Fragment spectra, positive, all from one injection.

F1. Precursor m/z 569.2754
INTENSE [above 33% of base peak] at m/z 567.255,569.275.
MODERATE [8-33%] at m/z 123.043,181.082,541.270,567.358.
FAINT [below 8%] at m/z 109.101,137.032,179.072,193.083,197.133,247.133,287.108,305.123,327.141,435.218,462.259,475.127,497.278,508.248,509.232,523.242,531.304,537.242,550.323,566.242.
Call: No confident match or formula. Elutes at 6.3 min.

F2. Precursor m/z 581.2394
INTENSE [above 33% of base peak] at m/z 581.240 [C33H33N4O6+ precursor].
MODERATE [8-33%] at m/z 508.210 [C30H28N4O4+•].
FAINT [below 8%] at m/z 123.042,179.070,197.076 [C5H13N2O6+],283.117 [C14H19O6+],291.120,305.152 [C19H19N3O+•],312.188,315.193 [C18H25N3O2+•],388.171 [C28H22NO+],397.023,397.207,451.201 [C29H27N2O3+],452.224 [C30H30NO3+],453.225,469.312,484.207,485.223,493.217,494.227,507.237,509.219 [C30H29N4O4+],510.214,510.240 [C31H32N3O4+],521.223,522.232,525.243,535.240,538.244,553.244 [C32H33N4O5+],554.248,563.229 [C33H31N4O5+],566.214,579.227,579.299.
Call: The ion is C33H33N4O6+. Class: Tetrapyrroles and derivatives. (p = 0.95). Elutes at 6.4 min.
Chance of each structure for C33H32N4O6 [M+H]+: CCC1=C(C)c2cc3nc(cc4[nH]c(c5c6[nH]c(cc1n2)c(C)c6C(=O)OC5=O)C(CCC(=O)O)C4C)C(C)=C3C(C)=O: 0.12; CCC1=C(C)c2cc3nc(cc4[nH]c(c5c6[nH]c(cc1n2)c(C)c6C(=O)OC5=O)C(CCC(=O)OC)C4C)C(C)=C3C=O: 0.12; CCC1=C(C)c2cc3nc(cc4[nH]c(c5c6[nH]c(cc1n2)c(C)c6OC(=O)C5=O)C(CCC(=O)O)C4C)C(C)=C3C1CO1 (in silico): 0.06; not listed: 0.70

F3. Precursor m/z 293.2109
INTENSE [above 33% of base peak] at m/z 91.056,219.174 [C15H23O+].
MODERATE [8-33%] at m/z 79.055 [C6H7+],81.070 [C6H9+],93.071,95.085 [C7H11+],105.070 [C8H9+],107.086 [C8H11+],109.066 [C7H9O+],109.101 [C8H13+],117.068,119.087,121.101 [C9H13+],123.077,131.085 [C10H11+],133.101 [C10H13+],135.118 [C10H15+],137.100,145.101 [C11H13+],147.118,149.094,159.116 [C12H15+],220.180,293.213 [C18H29O3+ precursor].
FAINT [below 8%] at m/z 85.067,94.073,97.066,103.054 [C8H7+],106.075,121.065 [C8H9O+],135.080 [C9H11O+],143.084,163.111 [C11H15O+],173.135,175.111 [C12H15O+],249.186 [C16H25O2+].
Call: The ion is C18H29O3+. (p = 1.00). Elutes at 6.3 min.

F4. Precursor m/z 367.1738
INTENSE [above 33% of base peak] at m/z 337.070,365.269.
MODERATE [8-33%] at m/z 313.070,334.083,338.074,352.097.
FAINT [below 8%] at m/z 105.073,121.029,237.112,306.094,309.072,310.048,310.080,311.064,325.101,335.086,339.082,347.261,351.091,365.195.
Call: No confident match or formula. Elutes at 6.5 min.

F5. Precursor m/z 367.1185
INTENSE [above 33% of base peak] at m/z 337.070 [C19H13O6+],367.118 [C21H19O6+ precursor].
MODERATE [8-33%] at m/z 313.070 [C17H13O6+],338.075,352.094 [C20H16O6+•],365.269.
FAINT [below 8%] at m/z 309.074,310.047,323.057,325.073,334.080,339.086 [C19H15O6+],349.106,353.097.
Call: Ion C21H19O6+, likely [M+H]+ of C21H18O6; structure open. (p = 0.95). Elutes at 6.6 min.
Chance of each structure for C21H18O6 [M+H]+: COc1c(-c2ccc(O)cc2)oc2cc3c(c(O)c2c1=O)C=CC(C)(C)O3: 0.08; COc1c(-c2ccc(O)cc2)oc2c3c(cc(O)c2c1=O)OC(C)(C)C=C3 (in silico): 0.04; not listed: 0.88

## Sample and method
Organism: Rhinoceros unicornis
Instrument: maXis
Study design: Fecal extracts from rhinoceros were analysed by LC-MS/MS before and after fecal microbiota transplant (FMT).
Extract: methanol
Material: feces
Method: maXis C18 UHPLC positive
Title: SD Zoo - Rhino FMT - Maxis
